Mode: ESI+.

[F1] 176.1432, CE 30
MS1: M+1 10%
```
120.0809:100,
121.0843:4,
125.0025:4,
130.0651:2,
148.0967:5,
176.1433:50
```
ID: Ion formula C12H18N+; adduct and structure open. It comes off at 637 s.
Peak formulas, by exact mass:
  120.0809 C8H10N+ loss of C4H8
  176.1433 C12H18N+ precursor

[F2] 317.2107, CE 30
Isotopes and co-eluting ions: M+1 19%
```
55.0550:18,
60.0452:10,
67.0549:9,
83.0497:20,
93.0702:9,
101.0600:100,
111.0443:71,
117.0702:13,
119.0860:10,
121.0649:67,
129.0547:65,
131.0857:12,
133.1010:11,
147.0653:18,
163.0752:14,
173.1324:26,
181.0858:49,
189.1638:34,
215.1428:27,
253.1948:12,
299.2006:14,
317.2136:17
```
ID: Ion formula C20H29O3+; adduct and structure open. It comes off at 639 s.
Peak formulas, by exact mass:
  55.0550 C4H7+
  67.0549 C5H7+
  83.0497 C5H7O+
  93.0702 C7H9+
  101.0600 C5H9O2+
  111.0443 C6H7O2+
  117.0702 C9H9+
  119.0860 C9H11+
  121.0649 C8H9O+
  129.0547 C6H9O3+
  131.0857 C10H11+
  133.1010 C10H13+
  163.0752 C10H11O2+
  173.1324 C13H17+
  181.0858 C10H13O3+
  189.1638 C14H21+
  215.1428 C15H19O+
  253.1948 C19H25+ loss of CH2O2 + H2O
  299.2006 C20H27O2+ loss of H2O
  317.2136 C20H29O3+ precursor
Possible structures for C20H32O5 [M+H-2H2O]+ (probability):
  30% PGI2, CCCCCC(O)C=CC1C(O)CC2OC(=CCCCC(=O)O)CC21
  70% something else

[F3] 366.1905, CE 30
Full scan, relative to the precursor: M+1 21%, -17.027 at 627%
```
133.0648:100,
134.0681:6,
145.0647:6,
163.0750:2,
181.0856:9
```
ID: Ion formula C19H28NO6+; adduct and structure open. It comes off at 645 s.
Peak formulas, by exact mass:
  133.0648 C9H9O+
  145.0647 C10H9O+
  181.0856 C10H13O3+

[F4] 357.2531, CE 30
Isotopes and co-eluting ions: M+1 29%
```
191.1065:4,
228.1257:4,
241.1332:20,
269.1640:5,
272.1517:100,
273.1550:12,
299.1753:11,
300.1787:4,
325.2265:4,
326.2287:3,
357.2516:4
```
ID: Ion formula C22H33N2O2+; adduct and structure open. It comes off at 653 s.
Peak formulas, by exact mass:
  191.1065 C12H15O2+
  241.1332 C15H17N2O+
  272.1517 C16H20N2O2+•
  299.1753 C18H23N2O2+ loss of C4H10
  357.2516 C22H33N2O2+ precursor

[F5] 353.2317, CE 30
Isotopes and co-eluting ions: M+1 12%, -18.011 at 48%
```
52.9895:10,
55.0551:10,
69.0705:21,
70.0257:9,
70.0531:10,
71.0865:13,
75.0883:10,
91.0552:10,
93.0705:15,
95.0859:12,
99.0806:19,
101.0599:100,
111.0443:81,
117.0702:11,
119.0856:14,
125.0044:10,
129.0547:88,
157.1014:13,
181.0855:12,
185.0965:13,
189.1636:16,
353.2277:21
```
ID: Ion formula C20H33O5+; adduct and structure open. It comes off at 653 s.
Peak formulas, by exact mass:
  55.0551 C4H7+
  69.0705 C5H9+
  71.0865 C5H11+
  91.0552 C7H7+
  93.0705 C7H9+
  95.0859 C7H11+
  99.0806 C6H11O+
  101.0599 C5H9O2+
  111.0443 C6H7O2+
  117.0702 C9H9+
  119.0856 C9H11+
  129.0547 C6H9O3+
  157.1014 C12H13+
  181.0855 C10H13O3+
  185.0965 C13H13O+
  189.1636 C14H21+
Possible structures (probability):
  15% 6-keto-PGF1a, CCCCCC(O)C=CC1C(O)CC(O)C1CC(=O)CCCCC(=O)O as [M+H-H2O]+
  5% CCCCCC(O)C=CC1C(O)CC2OC(CCCCC(=O)O)=CC21 as [M+H]+
  80% something else

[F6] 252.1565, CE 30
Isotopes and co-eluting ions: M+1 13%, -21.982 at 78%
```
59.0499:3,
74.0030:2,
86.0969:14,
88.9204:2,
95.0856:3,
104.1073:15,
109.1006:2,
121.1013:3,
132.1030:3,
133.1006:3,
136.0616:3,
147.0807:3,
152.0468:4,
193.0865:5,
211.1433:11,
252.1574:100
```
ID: Likely formula C12H23NO3 ([M+Na]+, ion C12H23NNaO3+). Likely class: Fatty Acyls. Another ion of the same compound would help confirm this. It comes off at 657 s.
Peak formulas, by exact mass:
  59.0499 C3H7O+
  86.0969 C5H12N+
  95.0856 C7H11+
  104.1073 C5H14NO+
  109.1006 C8H13+
  121.1013 C9H13+
  132.1030 C6H14NO2+
  133.1006 C10H13+
  147.0807 C10H11O+
  252.1574 C12H23NNaO3+ precursor

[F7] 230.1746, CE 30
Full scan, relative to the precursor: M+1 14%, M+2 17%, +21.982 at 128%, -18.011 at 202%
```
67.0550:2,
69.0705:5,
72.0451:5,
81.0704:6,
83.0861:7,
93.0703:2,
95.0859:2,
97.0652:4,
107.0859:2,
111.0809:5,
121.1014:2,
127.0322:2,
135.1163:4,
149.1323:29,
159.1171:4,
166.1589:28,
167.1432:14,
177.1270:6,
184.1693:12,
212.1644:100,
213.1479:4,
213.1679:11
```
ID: Likely formula C12H23NO3 ([M+H]+, ion C12H24NO3+). Likely class: Fatty Acyls. It comes off at 657 s.
Peak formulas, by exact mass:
  69.0705 C5H9+
  72.0451 C3H6NO+
  81.0704 C6H9+
  83.0861 C6H11+
  97.0652 C6H9O+
  111.0809 C7H11O+
  149.1323 C11H17+ loss of CH7NO3
  159.1171 C12H15+ loss of H9NO3
  166.1589 C11H20N+ loss of CH2O2 + H2O
  167.1432 C11H19O+ loss of CH5NO2
  177.1270 C12H17O+ loss of 2 H2O + NH3
  184.1693 C11H22NO+ loss of CH2O2
  212.1644 C12H22NO2+ loss of H2O
Possible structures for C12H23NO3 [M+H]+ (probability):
  21% 12-amino-12-oxododecanoic acid, NC(=O)CCCCCCCCCCC(=O)O (in silico)
  79% something else

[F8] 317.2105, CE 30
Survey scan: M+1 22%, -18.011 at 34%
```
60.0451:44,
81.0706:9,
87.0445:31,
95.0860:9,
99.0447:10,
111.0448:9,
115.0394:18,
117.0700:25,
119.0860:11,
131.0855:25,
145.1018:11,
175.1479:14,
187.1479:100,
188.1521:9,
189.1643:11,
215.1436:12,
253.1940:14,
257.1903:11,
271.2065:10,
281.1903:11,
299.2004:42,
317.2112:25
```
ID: Ion formula C20H29O3+; adduct and structure open. It comes off at 665 s.
Peak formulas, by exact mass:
  81.0706 C6H9+
  87.0445 C4H7O2+
  95.0860 C7H11+
  99.0447 C5H7O2+
  111.0448 C6H7O2+
  115.0394 C5H7O3+
  117.0700 C9H9+
  119.0860 C9H11+
  131.0855 C10H11+
  145.1018 C11H13+
  175.1479 C13H19+
  187.1479 C14H19+
  189.1643 C14H21+
  215.1436 C15H19O+
  257.1903 C18H25O+ loss of C2H4O2
  271.2065 C19H27O+ loss of CH2O2
  281.1903 C20H25O+ loss of 2 H2O
  299.2004 C20H27O2+ loss of H2O
  317.2112 C20H29O3+ precursor

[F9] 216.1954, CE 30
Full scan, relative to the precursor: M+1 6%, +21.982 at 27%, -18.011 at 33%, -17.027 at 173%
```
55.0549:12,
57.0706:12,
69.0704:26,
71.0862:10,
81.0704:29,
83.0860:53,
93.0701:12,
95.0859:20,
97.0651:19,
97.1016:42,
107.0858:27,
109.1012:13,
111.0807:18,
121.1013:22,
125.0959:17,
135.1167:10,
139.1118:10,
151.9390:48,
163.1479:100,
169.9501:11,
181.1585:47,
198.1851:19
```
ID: Ion formula C12H26NO2+; adduct and structure open. It comes off at 670 s.
Peak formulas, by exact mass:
  55.0549 C4H7+
  57.0706 C4H9+
  69.0704 C5H9+
  71.0862 C5H11+
  81.0704 C6H9+
  83.0860 C6H11+
  93.0701 C7H9+
  95.0859 C7H11+
  97.0651 C6H9O+
  97.1016 C7H13+
  107.0858 C8H11+
  109.1012 C8H13+
  111.0807 C7H11O+
  121.1013 C9H13+ loss of C3H13NO2
  135.1167 C10H15+ loss of C2H11NO2
  139.1118 C9H15O+ loss of C3H11NO
  163.1479 C12H19+ loss of 2 H2O + NH3
  181.1585 C12H21O+ loss of H2O + NH3
  198.1851 C12H24NO+ loss of H2O

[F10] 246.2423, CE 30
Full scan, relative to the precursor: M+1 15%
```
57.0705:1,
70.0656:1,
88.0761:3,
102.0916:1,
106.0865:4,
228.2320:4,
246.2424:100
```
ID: Ion formula C14H32NO2+; adduct and structure open. It comes off at 671 s.
Peak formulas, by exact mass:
  57.0705 C4H9+
  228.2320 C14H30NO+ loss of H2O
  246.2424 C14H32NO2+ precursor

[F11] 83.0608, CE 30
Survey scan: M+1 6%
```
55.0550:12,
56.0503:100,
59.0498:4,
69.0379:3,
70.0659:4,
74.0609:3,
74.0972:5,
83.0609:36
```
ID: No annotation. It comes off at 677 s.

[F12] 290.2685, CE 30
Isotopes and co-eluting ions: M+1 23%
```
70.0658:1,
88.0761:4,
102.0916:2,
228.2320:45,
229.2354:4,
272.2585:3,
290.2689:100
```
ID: Likely formula C16H35NO3 ([M+H]+, ion C16H36NO3+). It comes off at 677 s.
Peak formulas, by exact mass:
  88.0761 C4H10NO+
  102.0916 C5H12NO+
  228.2320 C14H30NO+ loss of C2H6O2
  272.2585 C16H34NO2+ loss of H2O
  290.2689 C16H36NO3+ precursor
Possible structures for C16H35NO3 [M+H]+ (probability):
  23% N,N-bis(2-hydroxyethyl)dodecan-1-amine oxide, CCCCCCCCCCCC[N+]([O-])(CCO)CCO
  21% 2-[decyl-[2-(2-hydroxyethoxy)ethyl]amino]ethanol, CCCCCCCCCCN(CCO)CCOCCO
  5% 1-[bis(2-hydroxyethyl)amino]dodecan-2-ol, CCCCCCCCCCC(O)CN(CCO)CCO
  51% something else

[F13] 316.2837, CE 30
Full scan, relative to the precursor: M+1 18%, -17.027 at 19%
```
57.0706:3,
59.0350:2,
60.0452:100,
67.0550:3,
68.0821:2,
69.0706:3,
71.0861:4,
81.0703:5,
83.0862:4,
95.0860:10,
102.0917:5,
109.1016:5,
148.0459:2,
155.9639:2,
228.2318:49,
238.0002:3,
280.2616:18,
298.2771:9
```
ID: Ion formula C18H38NO3+; adduct and structure open. It comes off at 678 s.
Peak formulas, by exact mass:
  60.0452 C2H6NO+
  81.0703 C6H9+
  95.0860 C7H11+
  102.0917 C5H12NO+
  109.1016 C8H13+
  228.2318 C14H30NO+ loss of C4H8O2

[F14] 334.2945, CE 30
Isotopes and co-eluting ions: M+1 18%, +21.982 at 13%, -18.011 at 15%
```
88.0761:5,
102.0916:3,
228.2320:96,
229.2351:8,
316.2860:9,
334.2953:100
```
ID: Likely formula C18H39NO4 ([M+H]+, ion C18H40NO4+). Likely class: Organonitrogen compounds. It comes off at 682 s.
Peak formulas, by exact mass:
  88.0761 C4H10NO+
  228.2320 C14H30NO+
  316.2860 C18H38NO3+ loss of H2O
  334.2953 C18H40NO4+ precursor
Possible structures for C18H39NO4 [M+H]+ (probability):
  17% CCCCCCCCCCN(CCO)CCOCCOCCO (in silico)
  83% something else

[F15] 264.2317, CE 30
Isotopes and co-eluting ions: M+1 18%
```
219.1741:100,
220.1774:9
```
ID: Ion formula C17H30NO+; adduct and structure open. Likely class: Benzene and substituted derivatives. It comes off at 683 s.
Peak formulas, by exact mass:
  219.1741 C15H23O+ loss of C2H7N

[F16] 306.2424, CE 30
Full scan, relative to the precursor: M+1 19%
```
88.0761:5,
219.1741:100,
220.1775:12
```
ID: Ion formula C19H32NO2+; adduct and structure open. Likely class: Benzene and substituted derivatives. It comes off at 685 s.
Peak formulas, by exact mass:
  88.0761 C4H10NO+
  219.1741 C15H23O+ loss of C4H9NO

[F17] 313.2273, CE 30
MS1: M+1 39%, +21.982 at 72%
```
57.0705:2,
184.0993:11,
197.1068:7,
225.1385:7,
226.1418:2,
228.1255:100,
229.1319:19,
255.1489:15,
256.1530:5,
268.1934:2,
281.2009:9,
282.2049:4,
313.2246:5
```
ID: Likely formula C20H28N2O ([M+H]+, ion C20H29N2O+). It comes off at 685 s.
Peak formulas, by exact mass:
  184.0993 C12H12N2+•
  197.1068 C13H13N2+
  225.1385 C15H17N2+ loss of C5H12O
  228.1255 C14H16N2O+•
  255.1489 C16H19N2O+ loss of C4H10
  281.2009 C19H25N2+ loss of CH4O
  313.2246 C20H29N2O+ precursor

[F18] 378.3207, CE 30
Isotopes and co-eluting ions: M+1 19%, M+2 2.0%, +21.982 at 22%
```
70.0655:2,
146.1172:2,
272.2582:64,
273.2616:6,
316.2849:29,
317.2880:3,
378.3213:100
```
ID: Ion formula C20H44NO5+; adduct and structure open. Likely class: Organonitrogen compounds. It comes off at 686 s.
Peak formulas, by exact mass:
  272.2582 C16H34NO2+
  316.2849 C18H38NO3+ loss of C2H6O2
  378.3213 C20H44NO5+ precursor

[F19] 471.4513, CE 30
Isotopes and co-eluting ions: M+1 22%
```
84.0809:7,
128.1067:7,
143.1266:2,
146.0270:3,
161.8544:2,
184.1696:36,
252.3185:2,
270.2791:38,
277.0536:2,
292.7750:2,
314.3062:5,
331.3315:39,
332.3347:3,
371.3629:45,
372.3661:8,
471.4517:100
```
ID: Likely formula C28H58N2O3 ([M+H]+, ion C28H59N2O3+). It comes off at 686 s.
Peak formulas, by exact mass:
  84.0809 C5H10N+
  128.1067 C7H14NO+
  184.1696 C11H22NO+
  270.2791 C17H36NO+
  314.3062 C19H40NO2+
  331.3315 C19H43N2O2+
  371.3629 C22H47N2O2+
  471.4517 C28H59N2O3+ precursor

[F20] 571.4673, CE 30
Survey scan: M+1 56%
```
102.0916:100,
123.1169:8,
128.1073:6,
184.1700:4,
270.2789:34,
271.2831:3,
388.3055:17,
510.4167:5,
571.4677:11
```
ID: Tentative composition C32H63N2O6+. It comes off at 687 s.
Peak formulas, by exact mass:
  102.0916 C5H12NO+
  123.1169 C9H15+
  128.1073 C7H14NO+
  270.2789 C17H36NO+
  388.3055 C21H42NO5+
  510.4167 C30H56NO5+ loss of C2H7NO
  571.4677 C32H63N2O6+ precursor

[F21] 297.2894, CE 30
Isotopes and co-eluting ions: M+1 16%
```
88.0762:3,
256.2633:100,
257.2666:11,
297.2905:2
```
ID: Tentative composition C18H37N2O+. It comes off at 687 s.
Peak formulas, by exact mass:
  256.2633 C16H34NO+ loss of C2H3N
  297.2905 C18H37N2O+ precursor

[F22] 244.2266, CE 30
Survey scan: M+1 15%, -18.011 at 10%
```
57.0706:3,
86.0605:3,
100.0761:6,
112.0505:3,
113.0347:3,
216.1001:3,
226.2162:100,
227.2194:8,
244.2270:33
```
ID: Likely formula C14H29NO2 ([M+H]+, ion C14H30NO2+). It comes off at 689 s.
Peak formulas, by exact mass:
  100.0761 C5H10NO+
  226.2162 C14H28NO+ loss of H2O
  244.2270 C14H30NO2+ precursor

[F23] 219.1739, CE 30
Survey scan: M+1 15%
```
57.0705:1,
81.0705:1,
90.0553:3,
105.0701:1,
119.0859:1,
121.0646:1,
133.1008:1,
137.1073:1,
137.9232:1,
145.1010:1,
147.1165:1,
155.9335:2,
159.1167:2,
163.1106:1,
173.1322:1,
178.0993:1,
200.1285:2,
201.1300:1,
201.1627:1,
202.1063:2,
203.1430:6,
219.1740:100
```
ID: Ion formula C15H23O+; adduct and structure open. It comes off at 692 s.
Peak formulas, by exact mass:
  57.0705 C4H9+
  81.0705 C6H9+
  105.0701 C8H9+
  119.0859 C9H11+
  121.0646 C8H9O+ loss of C7H14
  133.1008 C10H13+ loss of C5H10O
  145.1010 C11H13+ loss of C4H10O
  147.1165 C11H15+ loss of C4H8O
  159.1167 C12H15+ loss of C3H8O
  173.1322 C13H17+ loss of C2H6O
  203.1430 C14H19O+ loss of CH4
  219.1740 C15H23O+ precursor
Possible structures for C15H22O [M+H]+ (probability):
  11% Solavetivone, C=C(C)C1CCC2(C1)C(C)=CC(=O)CC2C
  89% something else

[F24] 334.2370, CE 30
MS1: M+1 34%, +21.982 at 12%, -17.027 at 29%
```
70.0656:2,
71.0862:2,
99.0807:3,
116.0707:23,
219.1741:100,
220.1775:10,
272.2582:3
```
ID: Likely formula C20H31NO3 ([M+H]+, ion C20H32NO3+). Likely class: Carboxylic acids and derivatives. It comes off at 694 s.
Peak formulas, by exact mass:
  116.0707 C5H10NO2+
  219.1741 C15H23O+
Possible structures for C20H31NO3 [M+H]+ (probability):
  22% CC(C)(C)c1cc(CN2CCCC2C(=O)O)cc(C(C)(C)C)c1O (in silico)
  78% something else

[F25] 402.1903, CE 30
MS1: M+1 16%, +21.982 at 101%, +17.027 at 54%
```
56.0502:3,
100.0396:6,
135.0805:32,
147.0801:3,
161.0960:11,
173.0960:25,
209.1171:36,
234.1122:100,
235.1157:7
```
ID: Likely formula C22H27NO6 ([M+H]+, ion C22H28NO6+). Likely class: Benzene and substituted derivatives. It comes off at 695 s.
Peak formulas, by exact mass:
  100.0396 C4H6NO2+
  135.0805 C9H11O+
  161.0960 C11H13O+
  173.0960 C12H13O+
  209.1171 C12H17O3+
  234.1122 C13H16NO3+
Possible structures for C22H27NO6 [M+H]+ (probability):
  22% CC(C)(c1ccc(OCC(O)CO)cc1)c1ccc(OCC2CNC(=O)O2)cc1 (in silico)
  78% something else

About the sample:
Source: Mus musculus
Acquired on: Thermo Q Exactive Orbitrap
Study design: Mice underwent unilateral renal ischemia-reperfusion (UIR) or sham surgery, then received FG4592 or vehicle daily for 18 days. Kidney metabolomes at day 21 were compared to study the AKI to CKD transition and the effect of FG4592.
Method: positive mode
Time: day 21 after surgery
Treatment: unilateral ischemia-reperfusion (UIR)
Material: kidney
Strain: C57BL/6
Study: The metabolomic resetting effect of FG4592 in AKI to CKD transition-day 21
